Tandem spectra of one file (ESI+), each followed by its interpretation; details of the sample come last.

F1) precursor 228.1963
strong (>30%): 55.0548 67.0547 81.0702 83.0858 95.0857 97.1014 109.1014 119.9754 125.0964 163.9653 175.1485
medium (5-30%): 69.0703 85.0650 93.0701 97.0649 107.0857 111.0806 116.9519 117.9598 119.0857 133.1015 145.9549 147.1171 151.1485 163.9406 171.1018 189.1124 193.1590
Composition C13H26NO2+; not identified further. Estimated probability 1.00. RT = 233 s.
Assigned peaks: m/z 55.0548 C4H7+ | m/z 67.0547 C5H7+ | m/z 69.0703 C5H9+ | m/z 81.0702 C6H9+ | m/z 83.0858 C6H11+ | m/z 85.0650 C5H9O+ | m/z 93.0701 C7H9+ | m/z 95.0857 C7H11+ | m/z 97.0649 C6H9O+ | m/z 97.1014 C7H13+ | m/z 107.0857 C8H11+ | m/z 109.1014 C8H13+ | m/z 111.0806 C7H11O+ | m/z 119.0857 C9H11+ | m/z 125.0964 C8H13O+ | m/z 133.1015 C10H13+ (loss of C3H13NO2) | m/z 147.1171 C11H15+ (loss of C2H11NO2) | m/z 151.1485 C11H19+ (loss of C2H7NO2) | m/z 175.1485 C13H19+ (loss of 2 H2O + NH3) | m/z 193.1590 C13H21O+ (loss of H2O + NH3)

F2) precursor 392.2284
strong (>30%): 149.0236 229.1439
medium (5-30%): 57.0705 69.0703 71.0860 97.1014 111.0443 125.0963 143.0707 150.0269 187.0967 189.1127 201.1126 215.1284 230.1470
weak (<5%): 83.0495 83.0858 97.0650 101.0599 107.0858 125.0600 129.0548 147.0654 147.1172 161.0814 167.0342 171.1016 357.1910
Likely formula C18H30O8 ([M+NH4]+, ion C18H34NO8+). Class: Carboxylic acids and derivatives. Estimated probability 0.97. RT = 231 s.
Ranked candidates for C18H30O8 [M+NH4]+: CC(C)(COC(=O)CCCCCC(=O)O)COC(=O)CCCCC(=O)O (in silico), p=0.17 | CC(CCOC(=O)CCCCC(=O)O)CCOC(=O)CCCCC(=O)O, p=0.03 | something else, p=0.80
Assigned peaks: m/z 57.0705 C4H9+ | m/z 69.0703 C5H9+ | m/z 71.0860 C5H11+ | m/z 97.1014 C7H13+ | m/z 111.0443 C6H7O2+ | m/z 125.0600 C7H9O2+ | m/z 125.0963 C8H13O+ | m/z 129.0548 C6H9O3+ | m/z 143.0707 C7H11O3+ | m/z 149.0236 C8H5O3+ | m/z 167.0342 C8H7O4+ | m/z 187.0967 C9H15O4+ | m/z 189.1127 C9H17O4+ | m/z 201.1126 C10H17O4+ | m/z 215.1284 C11H19O4+ | m/z 229.1439 C12H21O4+ | m/z 357.1910 C18H29O7+ (loss of H2O + NH3)

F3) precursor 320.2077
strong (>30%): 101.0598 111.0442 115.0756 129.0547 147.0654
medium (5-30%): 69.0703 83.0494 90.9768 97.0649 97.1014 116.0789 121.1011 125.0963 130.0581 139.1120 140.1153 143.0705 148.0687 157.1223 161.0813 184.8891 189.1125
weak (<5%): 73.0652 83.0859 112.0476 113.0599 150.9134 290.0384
Likely formula C15H26O6 ([M+NH4]+, ion C15H30NO6+). Estimated probability 0.96. RT = 228 s.
Assigned peaks: m/z 69.0703 C5H9+ | m/z 73.0652 C4H9O+ | m/z 83.0494 C5H7O+ | m/z 83.0859 C6H11+ | m/z 97.0649 C6H9O+ | m/z 97.1014 C7H13+ | m/z 101.0598 C5H9O2+ | m/z 111.0442 C6H7O2+ | m/z 113.0599 C6H9O2+ | m/z 115.0756 C6H11O2+ | m/z 121.1011 C9H13+ | m/z 125.0963 C8H13O+ | m/z 129.0547 C6H9O3+ | m/z 139.1120 C9H15O+ | m/z 143.0705 C7H11O3+ | m/z 147.0654 C6H11O4+ | m/z 157.1223 C9H17O2+ | m/z 161.0813 C7H13O4+ | m/z 189.1125 C9H17O4+

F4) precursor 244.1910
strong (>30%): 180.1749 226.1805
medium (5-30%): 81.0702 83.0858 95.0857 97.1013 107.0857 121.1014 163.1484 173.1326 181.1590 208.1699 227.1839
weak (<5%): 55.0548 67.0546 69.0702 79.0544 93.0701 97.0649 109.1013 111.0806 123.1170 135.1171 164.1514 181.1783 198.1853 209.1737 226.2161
Likely formula C13H25NO3 ([M+H]+, ion C13H26NO3+). Class: Fatty Acyls. Estimated probability 0.98. RT = 219 s.
Ranked candidates for C13H25NO3 [M+H]+: 13-amino-13-oxotridecanoic acid, NC(=O)CCCCCCCCCCCC(=O)O (in silico), p=0.21 | something else, p=0.79
Assigned peaks: m/z 69.0702 C5H9+ | m/z 81.0702 C6H9+ | m/z 83.0858 C6H11+ | m/z 93.0701 C7H9+ | m/z 95.0857 C7H11+ | m/z 97.1013 C7H13+ | m/z 107.0857 C8H11+ | m/z 121.1014 C9H13+ | m/z 163.1484 C12H19+ (loss of CH7NO3) | m/z 173.1326 C13H17+ (loss of H9NO3) | m/z 180.1749 C12H22N+ (loss of CH2O2 + H2O) | m/z 181.1590 C12H21O+ (loss of CH5NO2) | m/z 198.1853 C12H24NO+ (loss of CH2O2) | m/z 208.1699 C13H22NO+ (loss of 2 H2O) | m/z 226.1805 C13H24NO2+ (loss of H2O)

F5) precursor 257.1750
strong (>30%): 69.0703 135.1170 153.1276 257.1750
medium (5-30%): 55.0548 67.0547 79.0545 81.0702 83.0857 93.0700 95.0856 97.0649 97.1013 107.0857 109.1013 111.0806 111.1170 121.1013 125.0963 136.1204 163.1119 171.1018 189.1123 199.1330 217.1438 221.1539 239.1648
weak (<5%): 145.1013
Composition C14H25O4+; not identified further. Estimated probability 0.99. RT = 227 s.
Assigned peaks: m/z 55.0548 C4H7+ | m/z 67.0547 C5H7+ | m/z 69.0703 C5H9+ | m/z 79.0545 C6H7+ | m/z 81.0702 C6H9+ | m/z 83.0857 C6H11+ | m/z 93.0700 C7H9+ | m/z 95.0856 C7H11+ | m/z 97.0649 C6H9O+ | m/z 97.1013 C7H13+ | m/z 107.0857 C8H11+ | m/z 109.1013 C8H13+ | m/z 111.0806 C7H11O+ | m/z 111.1170 C8H15+ | m/z 121.1013 C9H13+ | m/z 125.0963 C8H13O+ | m/z 135.1170 C10H15+ | m/z 145.1013 C11H13+ | m/z 153.1276 C10H17O+ | m/z 163.1119 C11H15O+ (loss of C3H10O3) | m/z 171.1018 C9H15O3+ (loss of C5H10O) | m/z 189.1123 C9H17O4+ (loss of C5H8) | m/z 199.1330 C11H19O3+ (loss of C3H6O) | m/z 217.1438 C11H21O4+ (loss of C3H4) | m/z 221.1539 C14H21O2+ (loss of 2 H2O) | m/z 239.1648 C14H23O3+ (loss of H2O) | m/z 257.1750 C14H25O4+ precursor

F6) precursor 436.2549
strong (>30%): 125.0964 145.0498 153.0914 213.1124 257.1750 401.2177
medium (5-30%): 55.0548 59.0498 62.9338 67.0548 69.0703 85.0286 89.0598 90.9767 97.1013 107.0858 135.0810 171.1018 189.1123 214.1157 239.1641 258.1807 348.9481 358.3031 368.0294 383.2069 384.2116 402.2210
Likely formula C20H34O9 ([M+NH4]+, ion C20H38NO9+). Estimated probability 0.93. RT = 229 s.
Assigned peaks: m/z 55.0548 C4H7+ | m/z 59.0498 C3H7O+ | m/z 67.0548 C5H7+ | m/z 69.0703 C5H9+ | m/z 85.0286 C4H5O2+ | m/z 89.0598 C4H9O2+ | m/z 97.1013 C7H13+ | m/z 107.0858 C8H11+ | m/z 125.0964 C8H13O+ | m/z 135.0810 C9H11O+ | m/z 145.0498 C6H9O4+ | m/z 153.0914 C9H13O2+ | m/z 171.1018 C9H15O3+ | m/z 189.1123 C9H17O4+ | m/z 213.1124 C11H17O4+ | m/z 239.1641 C14H23O3+ | m/z 257.1750 C14H25O4+ | m/z 383.2069 C20H31O7+ (loss of 2 H2O + NH3) | m/z 401.2177 C20H33O8+ (loss of H2O + NH3)

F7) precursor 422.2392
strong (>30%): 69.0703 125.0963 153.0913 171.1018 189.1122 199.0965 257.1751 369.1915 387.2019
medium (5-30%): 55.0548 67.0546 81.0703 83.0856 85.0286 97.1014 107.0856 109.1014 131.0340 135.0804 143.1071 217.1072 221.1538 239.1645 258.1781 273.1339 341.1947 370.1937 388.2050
Likely formula C19H32O9 ([M+NH4]+, ion C19H36NO9+). Estimated probability 0.98. RT = 224 s.
Assigned peaks: m/z 55.0548 C4H7+ | m/z 67.0546 C5H7+ | m/z 69.0703 C5H9+ | m/z 81.0703 C6H9+ | m/z 83.0856 C6H11+ | m/z 85.0286 C4H5O2+ | m/z 97.1014 C7H13+ | m/z 107.0856 C8H11+ | m/z 109.1014 C8H13+ | m/z 125.0963 C8H13O+ | m/z 131.0340 C5H7O4+ | m/z 135.0804 C9H11O+ | m/z 143.1071 C8H15O2+ | m/z 153.0913 C9H13O2+ | m/z 171.1018 C9H15O3+ | m/z 189.1122 C9H17O4+ | m/z 199.0965 C10H15O4+ | m/z 217.1072 C10H17O5+ | m/z 221.1538 C14H21O2+ | m/z 239.1645 C14H23O3+ | m/z 257.1751 C14H25O4+ | m/z 273.1339 C13H21O6+ | m/z 369.1915 C19H29O7+ (loss of 2 H2O + NH3) | m/z 387.2019 C19H31O8+ (loss of H2O + NH3)

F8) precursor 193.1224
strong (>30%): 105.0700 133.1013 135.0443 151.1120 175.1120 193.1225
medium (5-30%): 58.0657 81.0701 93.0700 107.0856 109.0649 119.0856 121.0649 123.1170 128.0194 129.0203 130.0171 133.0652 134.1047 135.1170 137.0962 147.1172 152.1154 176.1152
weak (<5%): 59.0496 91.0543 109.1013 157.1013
Composition C12H17O2+; not identified further. Estimated probability 0.99. RT = 218 s.
Assigned peaks: m/z 59.0496 C3H7O+ | m/z 81.0701 C6H9+ | m/z 91.0543 C7H7+ | m/z 93.0700 C7H9+ | m/z 105.0700 C8H9+ (loss of C4H8O2) | m/z 107.0856 C8H11+ (loss of C4H6O2) | m/z 109.0649 C7H9O+ (loss of C5H8O) | m/z 109.1013 C8H13+ (loss of C4H4O2) | m/z 119.0856 C9H11+ (loss of C3H6O2) | m/z 121.0649 C8H9O+ (loss of C4H8O) | m/z 123.1170 C9H15+ (loss of C3H2O2) | m/z 133.0652 C9H9O+ (loss of C3H8O) | m/z 133.1013 C10H13+ (loss of C2H4O2) | m/z 135.0443 C8H7O2+ (loss of C4H10) | m/z 135.1170 C10H15+ (loss of C2H2O2) | m/z 137.0962 C9H13O+ (loss of C3H4O) | m/z 147.1172 C11H15+ (loss of CH2O2) | m/z 151.1120 C10H15O+ (loss of C2H2O) | m/z 157.1013 C12H13+ (loss of 2 H2O) | m/z 175.1120 C12H15O+ (loss of H2O) | m/z 193.1225 C12H17O2+ precursor

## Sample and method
Species: Mus musculus
Acquired on: Q Exactive
Method: C18 positive mode DDA Q Exactive
Material: serum
Dataset: Maternal Infant Mouse Antibiotics
